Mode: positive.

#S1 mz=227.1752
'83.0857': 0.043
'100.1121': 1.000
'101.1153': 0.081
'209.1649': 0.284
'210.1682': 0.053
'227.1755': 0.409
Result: Ion formula C12H23N2O2+; adduct and structure open. (p = 1.00). RT 175 s.
Peaks: 227.1755 precursor; 209.1649 C12H21N2O+ loss of H2O; 100.1121 C6H14N+; 83.0857 C6H11+

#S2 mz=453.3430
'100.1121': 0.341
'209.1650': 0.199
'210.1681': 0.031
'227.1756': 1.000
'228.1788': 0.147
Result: Ion formula C24H45N4O4+; adduct and structure open. (p = 0.91). RT 178 s.
Peaks: 227.1756 C12H23N2O2+; 209.1650 C12H21N2O+; 100.1121 C6H14N+

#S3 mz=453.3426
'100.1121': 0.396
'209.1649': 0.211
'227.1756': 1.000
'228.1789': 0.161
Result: Ion formula C24H45N4O4+; adduct and structure open. (p = 0.91). RT 167 s.
Peaks: 227.1756 C12H23N2O2+; 209.1649 C12H21N2O+; 100.1121 C6H14N+

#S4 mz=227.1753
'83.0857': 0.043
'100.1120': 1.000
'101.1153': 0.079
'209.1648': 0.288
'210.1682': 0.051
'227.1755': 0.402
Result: Ion formula C12H23N2O2+; adduct and structure open. (p = 1.00). RT 163 s.
Peaks: 227.1755 precursor; 209.1648 C12H21N2O+ loss of H2O; 100.1120 C6H14N+; 83.0857 C6H11+

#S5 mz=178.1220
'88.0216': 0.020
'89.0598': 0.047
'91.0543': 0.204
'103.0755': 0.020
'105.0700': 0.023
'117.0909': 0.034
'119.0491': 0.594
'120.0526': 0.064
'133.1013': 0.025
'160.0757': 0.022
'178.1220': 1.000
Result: Ion formula C11H16NO+; adduct and structure open. (p = 1.00). RT 175 s.
Peaks: 178.1220 precursor; 133.1013 C10H13+ loss of CH3NO; 119.0491 C8H7O+ loss of C3H9N; 91.0543 C7H7+ loss of C4H9NO

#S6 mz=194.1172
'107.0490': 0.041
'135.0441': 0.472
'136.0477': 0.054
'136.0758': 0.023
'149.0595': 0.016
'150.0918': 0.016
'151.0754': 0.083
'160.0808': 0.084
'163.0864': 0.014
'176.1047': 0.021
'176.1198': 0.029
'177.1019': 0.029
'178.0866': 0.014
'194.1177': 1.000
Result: Ion formula C11H16NO2+; adduct and structure open. (p = 0.99). RT 168 s.
Peaks: 194.1177 precursor; 151.0754 C9H11O2+ loss of C2H5N; 136.0758 C8H10NO+ loss of C3H6O; 135.0441 C8H7O2+ loss of C3H9N; 107.0490 C7H7O+ loss of C4H9NO

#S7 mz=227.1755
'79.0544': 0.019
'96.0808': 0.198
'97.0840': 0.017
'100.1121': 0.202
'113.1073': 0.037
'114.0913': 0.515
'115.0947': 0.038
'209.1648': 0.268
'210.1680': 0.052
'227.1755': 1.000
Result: Ion formula C12H23N2O2+; adduct and structure open. (p = 0.99). RT 146 s.
Peaks: 227.1755 precursor; 209.1648 C12H21N2O+ loss of H2O; 114.0913 C6H12NO+; 113.1073 C6H13N2+; 100.1121 C6H14N+; 96.0808 C6H10N+

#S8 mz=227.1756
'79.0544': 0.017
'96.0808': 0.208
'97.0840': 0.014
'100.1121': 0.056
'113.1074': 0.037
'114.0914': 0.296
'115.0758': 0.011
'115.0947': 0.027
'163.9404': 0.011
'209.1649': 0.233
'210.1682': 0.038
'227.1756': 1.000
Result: Ion formula C12H23N2O2+; adduct and structure open. (p = 0.99). RT 134 s.
Peaks: 227.1756 precursor; 209.1649 C12H21N2O+ loss of H2O; 114.0914 C6H12NO+; 113.1074 C6H13N2+; 100.1121 C6H14N+; 96.0808 C6H10N+; 79.0544 C6H7+

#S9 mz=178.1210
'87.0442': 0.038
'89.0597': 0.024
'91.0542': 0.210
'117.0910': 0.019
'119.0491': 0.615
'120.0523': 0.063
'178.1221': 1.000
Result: Ion formula C11H16NO+; adduct and structure open. (p = 1.00). RT 163 s.
Peaks: 178.1221 precursor; 119.0491 C8H7O+ loss of C3H9N; 91.0542 C7H7+ loss of C4H9NO

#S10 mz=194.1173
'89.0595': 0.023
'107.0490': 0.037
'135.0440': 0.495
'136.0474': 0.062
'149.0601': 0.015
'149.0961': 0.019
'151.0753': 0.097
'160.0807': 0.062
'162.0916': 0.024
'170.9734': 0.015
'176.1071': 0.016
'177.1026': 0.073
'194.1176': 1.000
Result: Ion formula C11H16NO2+; adduct and structure open. (p = 0.99). RT 161 s.
Peaks: 194.1176 precursor; 162.0916 C10H12NO+ loss of CH4O; 151.0753 C9H11O2+ loss of C2H5N; 135.0440 C8H7O2+ loss of C3H9N; 107.0490 C7H7O+ loss of C4H9NO

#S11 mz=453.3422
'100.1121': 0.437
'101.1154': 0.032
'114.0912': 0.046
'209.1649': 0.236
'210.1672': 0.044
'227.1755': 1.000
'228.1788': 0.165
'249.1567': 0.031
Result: Ion formula C24H45N4O4+; adduct and structure open. (p = 0.91). RT 156 s.
Peaks: 227.1755 C12H23N2O2+; 209.1649 C12H21N2O+; 114.0912 C6H12NO+; 100.1121 C6H14N+

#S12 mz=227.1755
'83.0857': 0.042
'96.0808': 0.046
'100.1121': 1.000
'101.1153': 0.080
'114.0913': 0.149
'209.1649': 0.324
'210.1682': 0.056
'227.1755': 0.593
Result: Ion formula C12H23N2O2+; adduct and structure open. (p = 1.00). RT 152 s.
Peaks: 227.1755 precursor; 209.1649 C12H21N2O+ loss of H2O; 114.0913 C6H12NO+; 100.1121 C6H14N+; 96.0808 C6H10N+; 83.0857 C6H11+

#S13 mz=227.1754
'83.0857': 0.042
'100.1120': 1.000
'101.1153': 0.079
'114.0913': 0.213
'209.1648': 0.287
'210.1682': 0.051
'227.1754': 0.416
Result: Ion formula C12H23N2O2+; adduct and structure open. (p = 1.00). RT 158 s.
Peaks: 227.1754 precursor; 209.1648 C12H21N2O+ loss of H2O; 114.0913 C6H12NO+; 100.1120 C6H14N+; 83.0857 C6H11+

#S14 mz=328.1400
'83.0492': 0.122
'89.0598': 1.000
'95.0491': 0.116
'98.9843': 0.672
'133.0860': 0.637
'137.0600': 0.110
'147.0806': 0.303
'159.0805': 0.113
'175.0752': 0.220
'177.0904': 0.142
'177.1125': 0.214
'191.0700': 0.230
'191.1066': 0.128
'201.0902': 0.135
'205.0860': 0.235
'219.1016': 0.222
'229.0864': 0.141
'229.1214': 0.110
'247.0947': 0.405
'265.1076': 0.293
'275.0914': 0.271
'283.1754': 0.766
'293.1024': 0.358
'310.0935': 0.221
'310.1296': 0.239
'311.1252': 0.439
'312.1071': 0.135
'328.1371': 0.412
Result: Ion formula C15H22NO7+; adduct and structure open. (p = 0.95). RT 170 s.
Peaks: 328.1371 precursor; 312.1071 C14H18NO7+ loss of CH4; 310.1296 C15H20NO6+ loss of H2O; 293.1024 C15H17O6+ loss of H2O + NH3; 275.0914 C15H15O5+ loss of 2 H2O + NH3; 265.1076 C14H17O5+ loss of CH5NO2; 229.0864 C14H13O3+ loss of CH9NO4; 219.1016 C13H15O3+; 205.0860 C12H13O3+; 201.0902 C13H13O2+; 191.1066 C12H15O2+; 191.0700 C11H11O3+; 177.1125 C8H17O4+; 177.0904 C11H13O2+; 175.0752 C11H11O2+; 159.0805 C11H11O+; 147.0806 C10H11O+; 137.0600 C8H9O2+; 133.0860 C6H13O3+; 95.0491 C6H7O+; 89.0598 C4H9O2+; 83.0492 C5H7O+

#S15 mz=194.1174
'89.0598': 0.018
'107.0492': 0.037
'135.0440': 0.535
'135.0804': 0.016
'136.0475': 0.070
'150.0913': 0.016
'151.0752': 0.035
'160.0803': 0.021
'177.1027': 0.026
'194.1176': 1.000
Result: Ion formula C11H16NO2+; adduct and structure open. (p = 0.99). RT 150 s.
Peaks: 194.1176 precursor; 151.0752 C9H11O2+ loss of C2H5N; 135.0440 C8H7O2+ loss of C3H9N; 107.0492 C7H7O+ loss of C4H9NO

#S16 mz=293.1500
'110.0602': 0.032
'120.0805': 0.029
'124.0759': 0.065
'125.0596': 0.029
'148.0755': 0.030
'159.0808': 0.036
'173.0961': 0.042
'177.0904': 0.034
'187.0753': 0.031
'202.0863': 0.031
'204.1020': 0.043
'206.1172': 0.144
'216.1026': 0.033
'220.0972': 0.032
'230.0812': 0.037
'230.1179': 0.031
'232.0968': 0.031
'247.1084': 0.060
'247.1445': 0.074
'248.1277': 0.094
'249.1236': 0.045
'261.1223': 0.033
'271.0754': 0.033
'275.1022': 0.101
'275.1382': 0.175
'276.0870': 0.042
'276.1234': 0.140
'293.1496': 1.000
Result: Ion formula probably C15H21N2O4+. (p = 0.83). RT 173 s.
Peaks: 293.1496 precursor; 276.1234 C15H18NO4+ loss of NH3; 275.1382 C15H19N2O3+ loss of H2O; 261.1223 C14H17N2O3+ loss of CH4O; 249.1236 C13H17N2O3+ loss of C2H4O; 248.1277 C14H18NO3+ loss of CH3NO; 247.1445 C14H19N2O2+ loss of CH2O2; 247.1084 C13H15N2O3+ loss of C2H6O; 232.0968 C13H14NO3+ loss of C2H7NO; 230.1179 C14H16NO2+ loss of CH5NO2; 230.0812 C13H12NO3+ loss of C2H9NO; 220.0972 C12H14NO3+ loss of C3H7NO; 216.1026 C13H14NO2+ loss of C2H7NO2; 206.1172 C12H16NO2+ loss of C3H5NO2; 204.1020 C12H14NO2+ loss of C3H7NO2; 202.0863 C12H12NO2+ loss of C3H9NO2; 187.0753 C12H11O2+; 177.0904 C11H13O2+; 173.0961 C12H13O+; 159.0808 C11H11O+; 148.0755 C9H10NO+; 125.0596 C7H9O2+; 124.0759 C7H10NO+; 120.0805 C8H10N+; 110.0602 C6H8NO+

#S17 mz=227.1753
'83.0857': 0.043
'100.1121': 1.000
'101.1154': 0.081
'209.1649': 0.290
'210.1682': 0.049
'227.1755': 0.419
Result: Ion formula C12H23N2O2+; adduct and structure open. (p = 1.00). RT 169 s.
Peaks: 227.1755 precursor; 209.1649 C12H21N2O+ loss of H2O; 100.1121 C6H14N+; 83.0857 C6H11+

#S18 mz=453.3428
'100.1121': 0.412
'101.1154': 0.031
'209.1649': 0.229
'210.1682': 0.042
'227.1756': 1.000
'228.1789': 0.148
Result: Ion formula C24H45N4O4+; adduct and structure open. (p = 0.91). RT 172 s.
Peaks: 227.1756 C12H23N2O2+; 209.1649 C12H21N2O+; 100.1121 C6H14N+

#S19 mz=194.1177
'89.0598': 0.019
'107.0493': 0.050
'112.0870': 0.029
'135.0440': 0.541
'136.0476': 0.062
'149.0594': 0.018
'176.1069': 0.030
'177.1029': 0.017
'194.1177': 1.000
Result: Ion formula C11H16NO2+; adduct and structure open. (p = 0.99). RT 145 s.
Peaks: 194.1177 precursor; 176.1069 C11H14NO+ loss of H2O; 135.0440 C8H7O2+ loss of C3H9N; 107.0493 C7H7O+ loss of C4H9NO

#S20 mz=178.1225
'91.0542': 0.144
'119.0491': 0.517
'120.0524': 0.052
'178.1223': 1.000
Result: Ion formula C11H16NO+; adduct and structure open. (p = 1.00). RT 140 s.
Peaks: 178.1223 precursor; 119.0491 C8H7O+ loss of C3H9N; 91.0542 C7H7+ loss of C4H9NO

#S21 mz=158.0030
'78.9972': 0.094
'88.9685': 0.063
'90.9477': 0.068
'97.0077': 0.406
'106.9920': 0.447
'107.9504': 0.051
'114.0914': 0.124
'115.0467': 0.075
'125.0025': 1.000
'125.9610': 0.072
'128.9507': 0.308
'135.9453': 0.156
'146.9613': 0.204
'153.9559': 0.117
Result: Unassigned. RT 142 s.

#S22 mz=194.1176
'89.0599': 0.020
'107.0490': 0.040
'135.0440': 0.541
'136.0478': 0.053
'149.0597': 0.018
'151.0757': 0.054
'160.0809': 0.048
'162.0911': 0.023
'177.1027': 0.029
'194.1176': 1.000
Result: Ion formula C11H16NO2+; adduct and structure open. (p = 0.99). RT 156 s.
Peaks: 194.1176 precursor; 162.0911 C10H12NO+ loss of CH4O; 151.0757 C9H11O2+ loss of C2H5N; 135.0440 C8H7O2+ loss of C3H9N; 107.0490 C7H7O+ loss of C4H9NO

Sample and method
Source given for the study: environmental samples
Mass spectrometer: Q Exactive
Preparation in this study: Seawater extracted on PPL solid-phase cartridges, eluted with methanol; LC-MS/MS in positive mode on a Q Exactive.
Material: seawater dissolved organic matter
Method: positive mode
Extract: PPL solid-phase extraction
Study: Marine DOM Hawaii K-Bay Survey
